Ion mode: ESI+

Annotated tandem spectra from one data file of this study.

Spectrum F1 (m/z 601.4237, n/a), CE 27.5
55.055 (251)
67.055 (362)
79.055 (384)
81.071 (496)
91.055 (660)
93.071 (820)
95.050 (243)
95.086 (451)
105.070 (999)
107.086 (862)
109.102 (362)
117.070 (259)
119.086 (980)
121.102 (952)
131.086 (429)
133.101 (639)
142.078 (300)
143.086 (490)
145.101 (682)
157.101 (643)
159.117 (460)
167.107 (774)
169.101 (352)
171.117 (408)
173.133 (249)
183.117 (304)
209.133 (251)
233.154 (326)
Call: The ion is C40H57O4+. Class: Prenol lipids. (p = 0.99).
Peak formulas, by exact mass: 55.055 C4H7+; 67.055 C5H7+; 79.055 C6H7+; 81.071 C6H9+; 91.055 C7H7+; 93.071 C7H9+; 95.050 C6H7O+; 95.086 C7H11+; 105.070 C8H9+; 107.086 C8H11+; 109.102 C8H13+; 117.070 C9H9+; 119.086 C9H11+; 121.102 C9H13+; 131.086 C10H11+; 133.101 C10H13+; 142.078 C11H10+•; 143.086 C11H11+; 145.101 C11H13+; 157.101 C12H13+; 159.117 C12H15+; 167.107 C10H15O2+; 169.101 C13H13+; 171.117 C13H15+; 173.133 C13H17+; 183.117 C14H15+; 209.133 C16H17+; 233.154 C15H21O2+

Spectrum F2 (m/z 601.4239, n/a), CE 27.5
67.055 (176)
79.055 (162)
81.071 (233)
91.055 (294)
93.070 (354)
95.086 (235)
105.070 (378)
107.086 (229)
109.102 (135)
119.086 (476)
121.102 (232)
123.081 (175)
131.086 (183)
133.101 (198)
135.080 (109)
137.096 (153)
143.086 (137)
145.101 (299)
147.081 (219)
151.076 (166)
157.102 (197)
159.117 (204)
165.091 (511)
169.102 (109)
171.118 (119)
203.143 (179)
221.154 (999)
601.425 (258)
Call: The ion is C40H57O4+. Class: Prenol lipids. (p = 0.98).
Peak formulas, by exact mass: 67.055 C5H7+; 79.055 C6H7+; 81.071 C6H9+; 91.055 C7H7+; 93.070 C7H9+; 95.086 C7H11+; 105.070 C8H9+; 107.086 C8H11+; 109.102 C8H13+; 119.086 C9H11+; 121.102 C9H13+; 123.081 C8H11O+; 131.086 C10H11+; 133.101 C10H13+; 135.080 C9H11O+; 137.096 C9H13O+; 143.086 C11H11+; 145.101 C11H13+; 147.081 C10H11O+; 151.076 C9H11O2+; 157.102 C12H13+; 159.117 C12H15+; 165.091 C10H13O2+; 169.102 C13H13+; 171.118 C13H15+; 203.143 C14H19O+; 221.154 C14H21O2+; 601.425 precursor

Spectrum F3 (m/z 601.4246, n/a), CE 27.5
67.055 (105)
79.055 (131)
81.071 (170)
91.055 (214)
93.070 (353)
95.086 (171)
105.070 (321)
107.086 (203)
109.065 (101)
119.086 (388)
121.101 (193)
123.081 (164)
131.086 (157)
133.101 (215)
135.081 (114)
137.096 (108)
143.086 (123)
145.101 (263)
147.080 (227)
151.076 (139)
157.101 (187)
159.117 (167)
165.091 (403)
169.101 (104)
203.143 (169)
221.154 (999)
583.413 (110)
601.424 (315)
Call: The ion is C40H57O4+. Class: Prenol lipids. (p = 1.00).
Peak formulas, by exact mass: 67.055 C5H7+; 79.055 C6H7+; 81.071 C6H9+; 91.055 C7H7+; 93.070 C7H9+; 95.086 C7H11+; 105.070 C8H9+; 107.086 C8H11+; 109.065 C7H9O+; 119.086 C9H11+; 121.101 C9H13+; 123.081 C8H11O+; 131.086 C10H11+; 133.101 C10H13+; 135.081 C9H11O+; 137.096 C9H13O+; 143.086 C11H11+; 145.101 C11H13+; 147.080 C10H11O+; 151.076 C9H11O2+; 157.101 C12H13+; 159.117 C12H15+; 165.091 C10H13O2+; 169.101 C13H13+; 203.143 C14H19O+; 221.154 C14H21O2+; 601.424 precursor

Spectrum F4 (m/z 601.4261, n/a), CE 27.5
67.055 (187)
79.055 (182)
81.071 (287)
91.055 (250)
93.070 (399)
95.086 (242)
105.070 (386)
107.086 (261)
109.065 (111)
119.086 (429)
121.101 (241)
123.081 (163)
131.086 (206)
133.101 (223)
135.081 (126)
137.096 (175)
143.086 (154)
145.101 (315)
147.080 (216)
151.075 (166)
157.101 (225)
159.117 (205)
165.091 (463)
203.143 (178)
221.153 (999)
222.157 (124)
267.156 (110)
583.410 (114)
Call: The ion is C40H57O4+. Class: Prenol lipids. (p = 1.00).
Peak formulas, by exact mass: 67.055 C5H7+; 79.055 C6H7+; 81.071 C6H9+; 91.055 C7H7+; 93.070 C7H9+; 95.086 C7H11+; 105.070 C8H9+; 107.086 C8H11+; 109.065 C7H9O+; 119.086 C9H11+; 121.101 C9H13+; 123.081 C8H11O+; 131.086 C10H11+; 133.101 C10H13+; 135.081 C9H11O+; 137.096 C9H13O+; 143.086 C11H11+; 145.101 C11H13+; 147.080 C10H11O+; 151.075 C9H11O2+; 157.101 C12H13+; 159.117 C12H15+; 165.091 C10H13O2+; 203.143 C14H19O+; 221.153 C14H21O2+

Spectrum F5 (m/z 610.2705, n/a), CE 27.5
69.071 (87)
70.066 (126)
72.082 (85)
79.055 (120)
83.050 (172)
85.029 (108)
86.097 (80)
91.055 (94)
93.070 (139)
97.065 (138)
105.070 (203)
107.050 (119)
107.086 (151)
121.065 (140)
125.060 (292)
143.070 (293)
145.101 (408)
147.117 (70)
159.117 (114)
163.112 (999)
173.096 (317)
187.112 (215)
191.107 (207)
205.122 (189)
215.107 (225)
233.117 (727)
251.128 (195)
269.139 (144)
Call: The ion is C26H44NO15+. (p = 1.00).
Peak formulas, by exact mass: 69.071 C5H9+; 79.055 C6H7+; 83.050 C5H7O+; 85.029 C4H5O2+; 91.055 C7H7+; 93.070 C7H9+; 97.065 C6H9O+; 105.070 C8H9+; 107.050 C7H7O+; 107.086 C8H11+; 121.065 C8H9O+; 125.060 C7H9O2+; 143.070 C7H11O3+; 145.101 C11H13+; 147.117 C11H15+; 159.117 C12H15+; 163.112 C11H15O+; 173.096 C12H13O+; 187.112 C13H15O+; 191.107 C12H15O2+; 205.122 C13H17O2+; 215.107 C14H15O2+; 233.117 C14H17O3+; 251.128 C14H19O4+; 269.139 C14H21O5+

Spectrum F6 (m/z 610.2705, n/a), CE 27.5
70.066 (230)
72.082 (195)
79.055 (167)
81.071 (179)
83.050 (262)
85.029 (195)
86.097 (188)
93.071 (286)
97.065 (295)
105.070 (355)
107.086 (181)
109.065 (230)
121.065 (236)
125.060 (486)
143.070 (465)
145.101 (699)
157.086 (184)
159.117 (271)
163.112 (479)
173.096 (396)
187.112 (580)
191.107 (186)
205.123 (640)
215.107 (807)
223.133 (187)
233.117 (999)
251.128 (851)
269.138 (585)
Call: The ion is C26H44NO15+. (p = 0.99).
Peak formulas, by exact mass: 79.055 C6H7+; 81.071 C6H9+; 83.050 C5H7O+; 85.029 C4H5O2+; 93.071 C7H9+; 97.065 C6H9O+; 105.070 C8H9+; 107.086 C8H11+; 109.065 C7H9O+; 121.065 C8H9O+; 125.060 C7H9O2+; 143.070 C7H11O3+; 145.101 C11H13+; 157.086 C8H13O3+; 159.117 C12H15+; 163.112 C11H15O+; 173.096 C12H13O+; 187.112 C13H15O+; 191.107 C12H15O2+; 205.123 C13H17O2+; 215.107 C14H15O2+; 223.133 C13H19O3+; 233.117 C14H17O3+; 251.128 C14H19O4+; 269.138 C14H21O5+

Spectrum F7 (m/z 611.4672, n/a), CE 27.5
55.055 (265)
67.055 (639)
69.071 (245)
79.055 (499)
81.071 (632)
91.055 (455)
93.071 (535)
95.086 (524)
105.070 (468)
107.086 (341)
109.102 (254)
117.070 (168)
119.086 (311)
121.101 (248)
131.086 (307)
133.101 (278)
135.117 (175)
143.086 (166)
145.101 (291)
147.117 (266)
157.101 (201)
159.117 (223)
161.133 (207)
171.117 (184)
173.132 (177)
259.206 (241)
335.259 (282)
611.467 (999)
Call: The ion is C39H63O5+. (p = 0.99).
Peak formulas, by exact mass: 55.055 C4H7+; 67.055 C5H7+; 69.071 C5H9+; 79.055 C6H7+; 81.071 C6H9+; 91.055 C7H7+; 93.071 C7H9+; 95.086 C7H11+; 105.070 C8H9+; 107.086 C8H11+; 109.102 C8H13+; 117.070 C9H9+; 119.086 C9H11+; 121.101 C9H13+; 131.086 C10H11+; 133.101 C10H13+; 135.117 C10H15+; 143.086 C11H11+; 145.101 C11H13+; 147.117 C11H15+; 157.101 C12H13+; 159.117 C12H15+; 161.133 C12H17+; 171.117 C13H15+; 173.132 C13H17+; 259.206 C18H27O+; 335.259 C21H35O3+; 611.467 precursor

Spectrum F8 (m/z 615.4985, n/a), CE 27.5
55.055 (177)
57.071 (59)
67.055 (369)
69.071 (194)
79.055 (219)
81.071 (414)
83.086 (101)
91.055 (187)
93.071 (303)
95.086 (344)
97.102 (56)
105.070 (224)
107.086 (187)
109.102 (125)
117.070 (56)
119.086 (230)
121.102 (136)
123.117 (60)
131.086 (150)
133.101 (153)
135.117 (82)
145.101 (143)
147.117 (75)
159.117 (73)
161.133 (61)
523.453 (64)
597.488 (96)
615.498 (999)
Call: C39H67O5+; most likely C39H66O5 as [M+H]+. No structure assigned. Class: Glycerolipids. (p = 0.96).
Peak formulas, by exact mass: 55.055 C4H7+; 57.071 C4H9+; 67.055 C5H7+; 69.071 C5H9+; 79.055 C6H7+; 81.071 C6H9+; 83.086 C6H11+; 91.055 C7H7+; 93.071 C7H9+; 95.086 C7H11+; 97.102 C7H13+; 105.070 C8H9+; 107.086 C8H11+; 109.102 C8H13+; 117.070 C9H9+; 119.086 C9H11+; 121.102 C9H13+; 123.117 C9H15+; 131.086 C10H11+; 133.101 C10H13+; 135.117 C10H15+; 145.101 C11H13+; 147.117 C11H15+; 159.117 C12H15+; 161.133 C12H17+; 523.453 C36H59O2+ (C3H8O3 lost); 597.488 C39H65O4+ (H2O lost); 615.498 precursor

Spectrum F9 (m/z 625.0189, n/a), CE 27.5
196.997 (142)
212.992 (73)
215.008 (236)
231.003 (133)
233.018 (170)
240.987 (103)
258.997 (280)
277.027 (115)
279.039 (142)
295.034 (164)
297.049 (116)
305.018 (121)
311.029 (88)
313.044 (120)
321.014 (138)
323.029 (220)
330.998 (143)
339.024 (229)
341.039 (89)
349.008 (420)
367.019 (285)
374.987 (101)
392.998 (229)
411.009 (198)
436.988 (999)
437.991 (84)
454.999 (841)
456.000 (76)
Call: No annotation.

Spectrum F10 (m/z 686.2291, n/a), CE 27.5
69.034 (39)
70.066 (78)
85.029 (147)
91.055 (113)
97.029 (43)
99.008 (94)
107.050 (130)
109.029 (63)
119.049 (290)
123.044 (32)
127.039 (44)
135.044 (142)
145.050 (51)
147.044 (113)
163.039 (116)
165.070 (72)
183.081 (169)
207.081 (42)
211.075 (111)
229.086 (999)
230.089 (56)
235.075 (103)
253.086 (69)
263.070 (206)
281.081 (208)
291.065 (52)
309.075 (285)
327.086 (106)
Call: C30H40NO17+; most likely C30H36O17 as [M+NH4]+. No structure assigned. Class: Stilbenes. (p = 0.99).
Peak formulas, by exact mass: 85.029 C4H5O2+; 91.055 C7H7+; 97.029 C5H5O2+; 99.008 C4H3O3+; 107.050 C7H7O+; 109.029 C6H5O2+; 119.049 C8H7O+; 127.039 C6H7O3+; 135.044 C8H7O2+; 145.050 C6H9O4+; 147.044 C9H7O2+; 163.039 C9H7O3+; 165.070 C13H9+; 183.081 C13H11O+; 207.081 C15H11O+; 211.075 C14H11O2+; 229.086 C14H13O3+; 235.075 C16H11O2+; 253.086 C16H13O3+; 263.070 C17H11O3+; 281.081 C17H13O4+; 327.086 C18H15O6+

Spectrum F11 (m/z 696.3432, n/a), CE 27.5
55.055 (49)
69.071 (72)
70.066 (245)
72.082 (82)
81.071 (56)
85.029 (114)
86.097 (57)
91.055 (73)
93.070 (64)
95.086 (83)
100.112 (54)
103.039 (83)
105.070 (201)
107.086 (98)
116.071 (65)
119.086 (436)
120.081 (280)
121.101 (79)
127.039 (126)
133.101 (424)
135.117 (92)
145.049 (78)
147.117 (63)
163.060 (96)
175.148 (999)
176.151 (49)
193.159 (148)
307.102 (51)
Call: The ion is C31H54NO16+. (p = 0.99).
Peak formulas, by exact mass: 55.055 C4H7+; 69.071 C5H9+; 81.071 C6H9+; 85.029 C4H5O2+; 91.055 C7H7+; 93.070 C7H9+; 95.086 C7H11+; 103.039 C4H7O3+; 105.070 C8H9+; 107.086 C8H11+; 119.086 C9H11+; 121.101 C9H13+; 127.039 C6H7O3+; 133.101 C10H13+; 135.117 C10H15+; 145.049 C6H9O4+; 147.117 C11H15+; 163.060 C6H11O5+; 175.148 C13H19+; 193.159 C13H21O+; 307.102 C12H19O9+

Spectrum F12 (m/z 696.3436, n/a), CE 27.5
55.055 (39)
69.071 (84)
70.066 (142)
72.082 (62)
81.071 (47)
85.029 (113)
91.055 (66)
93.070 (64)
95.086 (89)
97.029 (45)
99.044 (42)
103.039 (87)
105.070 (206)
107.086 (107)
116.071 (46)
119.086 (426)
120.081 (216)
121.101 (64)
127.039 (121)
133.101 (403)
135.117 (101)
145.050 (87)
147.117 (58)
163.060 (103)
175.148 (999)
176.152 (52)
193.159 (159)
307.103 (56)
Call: The ion is C31H54NO16+. (p = 0.99).
Peak formulas, by exact mass: 69.071 C5H9+; 81.071 C6H9+; 85.029 C4H5O2+; 91.055 C7H7+; 93.070 C7H9+; 95.086 C7H11+; 97.029 C5H5O2+; 99.044 C5H7O2+; 103.039 C4H7O3+; 105.070 C8H9+; 107.086 C8H11+; 119.086 C9H11+; 121.101 C9H13+; 127.039 C6H7O3+; 133.101 C10H13+; 135.117 C10H15+; 145.050 C6H9O4+; 147.117 C11H15+; 163.060 C6H11O5+; 175.148 C13H19+; 193.159 C13H21O+; 307.103 C12H19O9+

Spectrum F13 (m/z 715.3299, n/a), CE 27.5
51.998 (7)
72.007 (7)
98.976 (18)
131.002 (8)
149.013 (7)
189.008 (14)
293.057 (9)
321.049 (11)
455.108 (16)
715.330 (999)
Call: Not annotated.

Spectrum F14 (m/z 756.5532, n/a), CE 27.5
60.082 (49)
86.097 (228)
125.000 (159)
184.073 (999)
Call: PC 34:3, C42H78NO8P, [M+H]+; phosphatidylcholine by its class-specific fragments. Only the total of carbons and double bonds is known.
Peak formulas, by exact mass: 60.082 C3H10N+; 86.097 C5H12N+; 125.000 C2H6O4P+; 184.073 C5H15NO4P+

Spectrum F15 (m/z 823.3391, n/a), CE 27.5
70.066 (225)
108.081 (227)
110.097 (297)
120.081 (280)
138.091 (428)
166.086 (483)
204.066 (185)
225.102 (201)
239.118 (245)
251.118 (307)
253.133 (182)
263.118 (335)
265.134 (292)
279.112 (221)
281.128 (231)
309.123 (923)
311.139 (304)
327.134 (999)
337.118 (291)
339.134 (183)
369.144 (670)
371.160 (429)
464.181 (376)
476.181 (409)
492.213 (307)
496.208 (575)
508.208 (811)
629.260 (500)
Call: C41H51N4O14+; most likely C41H50N4O14 as [M+H]+. No structure assigned. Class: Tetrapyrroles and derivatives. (p = 0.97).
Peak formulas, by exact mass: 70.066 C4H8N+; 108.081 C7H10N+; 110.097 C7H12N+; 120.081 C8H10N+; 138.091 C8H12NO+; 166.086 C9H12NO2+; 204.066 C11H10NO3+; 225.102 C14H13N2O+; 239.118 C15H15N2O+; 251.118 C16H15N2O+; 253.133 C16H17N2O+; 263.118 C17H15N2O+; 265.134 C17H17N2O+; 281.128 C17H17N2O2+; 327.134 C18H19N2O4+; 369.144 C20H21N2O5+; 371.160 C20H23N2O5+; 464.181 C22H28N2O9+•; 476.181 C23H28N2O9+•; 492.213 C27H30N3O6+; 496.208 C26H30N3O7+; 508.208 C27H30N3O7+
